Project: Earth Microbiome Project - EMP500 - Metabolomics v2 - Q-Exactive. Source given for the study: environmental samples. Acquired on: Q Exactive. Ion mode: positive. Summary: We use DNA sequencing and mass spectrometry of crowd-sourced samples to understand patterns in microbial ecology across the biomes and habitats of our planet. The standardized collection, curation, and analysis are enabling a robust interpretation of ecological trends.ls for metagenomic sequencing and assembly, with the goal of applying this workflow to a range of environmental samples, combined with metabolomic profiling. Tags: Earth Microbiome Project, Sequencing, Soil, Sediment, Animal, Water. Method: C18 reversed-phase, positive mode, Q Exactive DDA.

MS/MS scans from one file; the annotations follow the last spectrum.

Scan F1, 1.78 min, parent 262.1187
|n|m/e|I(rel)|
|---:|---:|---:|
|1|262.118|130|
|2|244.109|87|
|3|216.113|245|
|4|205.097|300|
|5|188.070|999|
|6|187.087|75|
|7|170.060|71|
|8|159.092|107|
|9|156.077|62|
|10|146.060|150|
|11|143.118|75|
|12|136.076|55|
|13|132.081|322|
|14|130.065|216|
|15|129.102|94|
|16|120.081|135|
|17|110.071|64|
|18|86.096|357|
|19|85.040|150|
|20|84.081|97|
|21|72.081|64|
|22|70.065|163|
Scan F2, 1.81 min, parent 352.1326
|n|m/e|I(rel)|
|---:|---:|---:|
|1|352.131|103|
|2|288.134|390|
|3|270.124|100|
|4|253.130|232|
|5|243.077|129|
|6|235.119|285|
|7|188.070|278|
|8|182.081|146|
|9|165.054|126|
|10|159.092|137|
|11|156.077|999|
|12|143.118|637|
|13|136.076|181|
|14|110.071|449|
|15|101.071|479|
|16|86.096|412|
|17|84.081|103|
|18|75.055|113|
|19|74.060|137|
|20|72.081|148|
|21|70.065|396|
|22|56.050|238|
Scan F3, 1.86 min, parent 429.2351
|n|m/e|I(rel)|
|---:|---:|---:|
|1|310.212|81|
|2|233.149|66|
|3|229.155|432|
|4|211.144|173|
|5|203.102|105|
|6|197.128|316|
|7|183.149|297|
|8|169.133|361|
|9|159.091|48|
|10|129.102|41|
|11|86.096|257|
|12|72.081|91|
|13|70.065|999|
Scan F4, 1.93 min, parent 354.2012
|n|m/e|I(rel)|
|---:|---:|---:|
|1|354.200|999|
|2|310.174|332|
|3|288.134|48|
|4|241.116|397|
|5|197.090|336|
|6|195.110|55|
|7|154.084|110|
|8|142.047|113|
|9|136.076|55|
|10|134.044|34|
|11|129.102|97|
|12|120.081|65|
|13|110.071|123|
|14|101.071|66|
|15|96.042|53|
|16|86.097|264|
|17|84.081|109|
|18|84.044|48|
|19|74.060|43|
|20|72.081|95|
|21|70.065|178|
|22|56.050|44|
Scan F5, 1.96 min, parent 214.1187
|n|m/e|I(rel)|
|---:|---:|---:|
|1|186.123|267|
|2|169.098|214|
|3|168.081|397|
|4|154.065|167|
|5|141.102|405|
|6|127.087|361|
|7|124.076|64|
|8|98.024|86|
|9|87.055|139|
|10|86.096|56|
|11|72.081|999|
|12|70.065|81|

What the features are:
F1 (262.1187): Ion formula C13H16N3O3+; adduct and structure open. Class: Carboxylic acids and derivatives. Confidence 1.00.
Peak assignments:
  70.065 C4H8N+
  72.081 C4H10N+
  84.081 C5H10N+
  85.040 C3H5N2O+
  86.096 C5H12N+
  110.071 C5H8N3+
  120.081 C8H10N+
  130.065 C9H8N+
  132.081 C9H10N+
  136.076 C8H10NO+
  146.060 C9H8NO+
  156.077 C6H10N3O2+
  159.092 C10H11N2+
  170.060 C11H8NO+ loss of C2H8N2O2
  187.087 C11H11N2O+ loss of C2H5NO2
  188.070 C11H10NO2+ loss of C2H6N2O
  205.097 C11H13N2O2+ loss of C2H3NO
  216.113 C12H14N3O+ loss of CH2O2
  244.109 C13H14N3O2+ loss of H2O
  262.118 C13H16N3O3+ (precursor)
F2 (352.1326): Best ion formula, uncertain: C16H22N3O4S+. Confidence 0.57.
Peak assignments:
  56.050 C3H6N+
  70.065 C4H8N+
  72.081 C4H10N+
  74.060 C3H8NO+
  75.055 C2H7N2O+
  84.081 C5H10N+
  86.096 C5H12N+
  101.071 C4H9N2O+
  110.071 C5H8N3+
  136.076 C8H10NO+
  143.118 C7H15N2O+
  156.077 C6H10N3O2+
  159.092 C10H11N2+
  165.054 C9H9O3+
  182.081 C9H12NO3+
  188.070 C11H10NO2+
  243.077 C13H11N2O3+
  253.130 C13H19NO4+•
  270.124 C15H16N3O2+ loss of CH6O2S
  288.134 C15H18N3O3+ loss of CH4OS
  352.131 C16H22N3O4S+ (precursor)
F3 (429.2351): C19H33N4O7+; most likely C19H32N4O7 as [M+H]+. No structure assigned. Class: Polypeptides.
Peak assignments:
  70.065 C4H8N+
  72.081 C4H10N+
  86.096 C5H12N+
  129.102 C6H13N2O+
  159.091 C10H11N2+
  169.133 C9H17N2O+
  183.149 C10H19N2O+
  197.128 C10H17N2O2+
  203.102 C8H15N2O4+
  211.144 C11H19N2O2+
  229.155 C11H21N2O3+
  233.149 C10H21N2O4+
  310.212 C16H28N3O3+
F4 (354.2012): C15H29N3NaO5+; most likely C15H29N3O5 as [M+Na]+. No structure assigned. Confidence 0.94.
Peak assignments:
  56.050 C3H6N+
  70.065 C4H8N+
  72.081 C4H10N+
  74.060 C3H8NO+
  84.044 C4H6NO+
  84.081 C5H10N+
  86.097 C5H12N+
  96.042 C3H7NNaO+
  101.071 C4H9N2O+
  110.071 C5H8N3+
  120.081 C8H10N+
  129.102 C6H13N2O+
  134.044 C4H8NO4+
  136.076 C8H10NO+
  142.047 C4H9NNaO3+
  154.084 C6H13NNaO2+
  195.110 C8H16N2NaO2+
  197.090 C7H14N2NaO3+
  241.116 C9H18N2NaO4+
  310.174 C13H25N3NaO4+ loss of C2H4O
  354.200 C15H29N3NaO5+ (precursor)
F5 (214.1187): Ion formula C9H16N3O3+; adduct and structure open. Class: Carboxylic acids and derivatives.
Candidates, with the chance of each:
  Asn-Val, CC(C)C(NC(=O)C(N)CC(N)=O)C(=O)O as [M+H-H2O]+ (14%)
  2-[(2S,5S)-3,6-dioxo-5-propan-2-ylpiperazin-2-yl]acetamide, CC(C)C1NC(=O)C(CC(N)=O)NC1=O as [M+H]+ (in silico) (7%)
  none of these (79%)
Peak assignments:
  70.065 C4H8N+
  72.081 C4H10N+
  86.096 C5H12N+
  87.055 C3H7N2O+
  98.024 C4H4NO2+
  124.076 C7H10NO+ loss of C2H6N2O2
  127.087 C6H11N2O+ loss of C3H5NO2
  141.102 C7H13N2O+ loss of C2H3NO2
  169.098 C8H13N2O2+ loss of CH3NO
  186.123 C8H16N3O2+ loss of CO
